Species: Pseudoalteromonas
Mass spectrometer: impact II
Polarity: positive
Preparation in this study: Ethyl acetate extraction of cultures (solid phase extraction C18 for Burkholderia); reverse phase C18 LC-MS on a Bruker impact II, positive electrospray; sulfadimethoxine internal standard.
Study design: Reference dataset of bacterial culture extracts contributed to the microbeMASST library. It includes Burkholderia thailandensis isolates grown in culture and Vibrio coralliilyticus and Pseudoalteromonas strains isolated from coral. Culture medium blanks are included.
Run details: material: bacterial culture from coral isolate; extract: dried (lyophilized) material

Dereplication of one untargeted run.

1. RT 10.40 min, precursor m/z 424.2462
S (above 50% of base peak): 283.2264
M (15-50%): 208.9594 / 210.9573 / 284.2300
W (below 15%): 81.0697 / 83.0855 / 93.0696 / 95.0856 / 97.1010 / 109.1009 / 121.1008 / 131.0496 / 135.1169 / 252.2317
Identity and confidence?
Level 3: LPE 14:1 | C19H38NO7P | [M+H]+.
Annotated peaks: m/z 83.0855 C6H11+; m/z 93.0696 C7H9+; m/z 95.0856 C7H11+; m/z 109.1009 C8H13+; m/z 121.1008 C9H13+; m/z 131.0496 C9H7O+; m/z 283.2264 C17H31O3+

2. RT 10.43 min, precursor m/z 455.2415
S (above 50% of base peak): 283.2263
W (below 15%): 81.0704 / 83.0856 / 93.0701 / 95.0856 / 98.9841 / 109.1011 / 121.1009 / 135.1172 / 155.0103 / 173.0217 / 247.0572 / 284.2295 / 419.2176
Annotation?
[M+H]+ of LPG 14:1, C20H39O9P. (p = 0.95).
Annotated peaks: m/z 83.0856 C6H11+; m/z 95.0856 C7H11+; m/z 98.9841 H4O4P+; m/z 121.1009 C9H13+; m/z 135.1172 C10H15+; m/z 155.0103 C3H8O5P+; m/z 283.2263 C17H31O3+; m/z 419.2176 C20H36O7P+ loss of 2 H2O

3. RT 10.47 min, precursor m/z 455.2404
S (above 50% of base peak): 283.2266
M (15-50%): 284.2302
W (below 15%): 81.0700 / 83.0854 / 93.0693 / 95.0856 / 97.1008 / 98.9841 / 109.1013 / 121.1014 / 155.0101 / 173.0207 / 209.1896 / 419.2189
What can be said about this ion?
[M+H]+ of LPG 14:1, C20H39O9P. (p = 0.95).
Annotated peaks: m/z 83.0854 C6H11+; m/z 95.0856 C7H11+; m/z 98.9841 H4O4P+; m/z 109.1013 C8H13+; m/z 121.1014 C9H13+; m/z 155.0101 C3H8O5P+; m/z 173.0207 C3H10O6P+; m/z 283.2266 C17H31O3+; m/z 419.2189 C20H36O7P+ loss of 2 H2O

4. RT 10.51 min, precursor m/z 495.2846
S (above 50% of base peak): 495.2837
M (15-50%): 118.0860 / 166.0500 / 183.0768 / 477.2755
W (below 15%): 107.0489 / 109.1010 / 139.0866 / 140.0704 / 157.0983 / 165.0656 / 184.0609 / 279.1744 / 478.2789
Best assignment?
C29H39N2O5+; most likely C29H38N2O5 as [M+H]+. No structure assigned. (p = 0.95).
Annotated peaks: m/z 107.0489 C7H7O+; m/z 109.1010 C8H13+; m/z 118.0860 C5H12NO2+; m/z 139.0866 C7H11N2O+; m/z 140.0704 C7H10NO2+; m/z 165.0656 C8H9N2O2+; m/z 166.0500 C8H8NO3+; m/z 183.0768 C8H11N2O3+; m/z 184.0609 C8H10NO4+; m/z 279.1744 C20H23O+; m/z 477.2755 C29H37N2O4+ loss of H2O; m/z 495.2837 precursor
Possible structures for C29H38N2O5 [M+H]+ (probability): CCC1C(C)CC2C3CC4=CCC(=O)c5c(O)[nH]c(c5O)CCCNC(=O)C=CCC4C3C3OC3C12 9%; Xanthobaccin C, CCC1CC2CC3C4CC=CC(=O)NCCCC5NC(=O)C(=C5O)C(=O)C=CC4CC(=O)C3C2C1C 8%; not listed 83%

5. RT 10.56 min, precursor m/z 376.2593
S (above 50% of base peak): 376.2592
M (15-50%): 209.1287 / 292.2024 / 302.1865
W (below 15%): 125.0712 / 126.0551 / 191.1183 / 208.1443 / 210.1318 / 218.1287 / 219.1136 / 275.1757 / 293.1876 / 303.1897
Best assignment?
Ion formula C21H34N3O3+; adduct and structure open. (p = 0.94).
Annotated peaks: m/z 125.0712 C6H9N2O+; m/z 126.0551 C6H8NO2+; m/z 191.1183 C11H15N2O+; m/z 208.1443 C11H18N3O+; m/z 209.1287 C11H17N2O2+; m/z 218.1287 C12H16N3O+; m/z 219.1136 C12H15N2O2+; m/z 275.1757 C16H23N2O2+; m/z 292.2024 C16H26N3O2+ loss of C5H8O; m/z 293.1876 C19H23N3+•; m/z 302.1865 C17H24N3O2+ loss of C4H10O; m/z 376.2592 precursor

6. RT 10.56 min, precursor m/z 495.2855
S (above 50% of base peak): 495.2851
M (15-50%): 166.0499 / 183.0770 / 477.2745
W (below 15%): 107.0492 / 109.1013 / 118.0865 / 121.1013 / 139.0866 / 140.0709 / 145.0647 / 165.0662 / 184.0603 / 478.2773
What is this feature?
Ion formula C29H39N2O5+; adduct and structure open. (p = 0.97).
Annotated peaks: m/z 107.0492 C7H7O+; m/z 109.1013 C8H13+; m/z 118.0865 C5H12NO2+; m/z 121.1013 C9H13+; m/z 139.0866 C7H11N2O+; m/z 140.0709 C7H10NO2+; m/z 145.0647 C10H9O+; m/z 165.0662 C8H9N2O2+; m/z 166.0499 C8H8NO3+; m/z 183.0770 C8H11N2O3+; m/z 184.0603 C8H10NO4+; m/z 477.2745 C29H37N2O4+ loss of H2O; m/z 495.2851 precursor

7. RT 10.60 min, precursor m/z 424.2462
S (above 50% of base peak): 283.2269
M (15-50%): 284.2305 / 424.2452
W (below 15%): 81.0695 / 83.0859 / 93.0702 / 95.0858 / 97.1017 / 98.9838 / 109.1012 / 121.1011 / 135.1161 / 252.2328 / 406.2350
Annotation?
[M+H]+ of LPE 14:1, C19H38NO7P (rule-based lipid annotation). The chain is known only by its carbons and double bonds.
Annotated peaks: m/z 81.0695 C6H9+; m/z 83.0859 C6H11+; m/z 93.0702 C7H9+; m/z 95.0858 C7H11+; m/z 98.9838 H4O4P+; m/z 109.1012 C8H13+; m/z 121.1011 C9H13+; m/z 135.1161 C10H15+; m/z 252.2328 C16H30NO+; m/z 283.2269 C17H31O3+; m/z 406.2350 C19H37NO6P+ loss of H2O; m/z 424.2452 precursor

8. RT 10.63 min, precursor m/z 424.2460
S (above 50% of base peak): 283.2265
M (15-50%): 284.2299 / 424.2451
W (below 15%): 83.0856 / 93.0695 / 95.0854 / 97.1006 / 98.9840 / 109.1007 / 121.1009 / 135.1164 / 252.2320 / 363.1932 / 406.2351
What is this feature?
[M+H]+ of LPE 14:1, C19H38NO7P (rule-based lipid annotation).
Annotated peaks: m/z 83.0856 C6H11+; m/z 93.0695 C7H9+; m/z 95.0854 C7H11+; m/z 97.1006 C7H13+; m/z 98.9840 H4O4P+; m/z 109.1007 C8H13+; m/z 121.1009 C9H13+; m/z 135.1164 C10H15+; m/z 252.2320 C16H30NO+; m/z 283.2265 C17H31O3+; m/z 363.1932 C17H32O6P+ loss of C2H7NO; m/z 406.2351 C19H37NO6P+ loss of H2O; m/z 424.2451 precursor

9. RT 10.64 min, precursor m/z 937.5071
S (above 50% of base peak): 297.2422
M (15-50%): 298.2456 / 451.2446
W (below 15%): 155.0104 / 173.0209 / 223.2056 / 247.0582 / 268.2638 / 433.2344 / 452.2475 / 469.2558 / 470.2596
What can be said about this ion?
Ion formula C42H83O18P2+; adduct and structure open. Likely class: Glycerophospholipids. (p = 0.92).
Annotated peaks: m/z 155.0104 C3H8O5P+; m/z 297.2422 C18H33O3+; m/z 433.2344 C21H38O7P+; m/z 451.2446 C21H40O8P+; m/z 469.2558 C21H42O9P+

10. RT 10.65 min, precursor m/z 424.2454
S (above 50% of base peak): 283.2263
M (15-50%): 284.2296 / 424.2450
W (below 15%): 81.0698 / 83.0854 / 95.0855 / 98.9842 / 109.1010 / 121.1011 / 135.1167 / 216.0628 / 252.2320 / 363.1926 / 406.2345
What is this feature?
Level 3: LPE 14:1 | C19H38NO7P | [M+H]+. The chain is known only by its carbons and double bonds.
Annotated peaks: m/z 81.0698 C6H9+; m/z 83.0854 C6H11+; m/z 95.0855 C7H11+; m/z 98.9842 H4O4P+; m/z 109.1010 C8H13+; m/z 121.1011 C9H13+; m/z 135.1167 C10H15+; m/z 216.0628 C5H15NO6P+; m/z 252.2320 C16H30NO+; m/z 283.2263 C17H31O3+; m/z 363.1926 C17H32O6P+ loss of C2H7NO; m/z 406.2345 C19H37NO6P+ loss of H2O; m/z 424.2450 precursor

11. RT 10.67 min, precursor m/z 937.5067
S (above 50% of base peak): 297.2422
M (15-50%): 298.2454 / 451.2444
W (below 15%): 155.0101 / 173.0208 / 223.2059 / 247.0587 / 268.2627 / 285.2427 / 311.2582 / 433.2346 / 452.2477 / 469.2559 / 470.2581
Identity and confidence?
Ion formula C42H83O18P2+; adduct and structure open. Likely class: Glycerophospholipids. (p = 0.92).
Annotated peaks: m/z 155.0101 C3H8O5P+; m/z 285.2427 C17H33O3+; m/z 297.2422 C18H33O3+; m/z 311.2582 C19H35O3+; m/z 433.2346 C21H38O7P+; m/z 451.2444 C21H40O8P+; m/z 469.2559 C21H42O9P+

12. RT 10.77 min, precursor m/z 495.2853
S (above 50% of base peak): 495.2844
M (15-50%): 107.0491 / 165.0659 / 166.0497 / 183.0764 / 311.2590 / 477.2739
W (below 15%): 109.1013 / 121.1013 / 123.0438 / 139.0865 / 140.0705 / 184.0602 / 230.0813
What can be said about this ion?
C29H39N2O5+; most likely C29H38N2O5 as [M+H]+. No structure assigned. (p = 0.92).
Annotated peaks: m/z 107.0491 C7H7O+; m/z 109.1013 C8H13+; m/z 121.1013 C9H13+; m/z 123.0438 C7H7O2+; m/z 139.0865 C7H11N2O+; m/z 140.0705 C7H10NO2+; m/z 165.0659 C8H9N2O2+; m/z 166.0497 C8H8NO3+; m/z 183.0764 C8H11N2O3+; m/z 184.0602 C8H10NO4+; m/z 230.0813 C13H12NO3+; m/z 477.2739 C29H37N2O4+ loss of H2O; m/z 495.2844 precursor
Possible structures for C29H38N2O5 [M+H]+ (probability): Ikarugamycin epoxide, CCC1C(C)CC2C3CC4C=CC(O)=C5C(=O)NC(CCCNC(=O)C=CCC4C3C3OC3C12)C5=O 13%; Xanthobaccin C, CCC1CC2CC3C4CC=CC(=O)NCCCC5NC(=O)C(=C5O)C(=O)C=CC4CC(=O)C3C2C1C 13%; not listed 74%
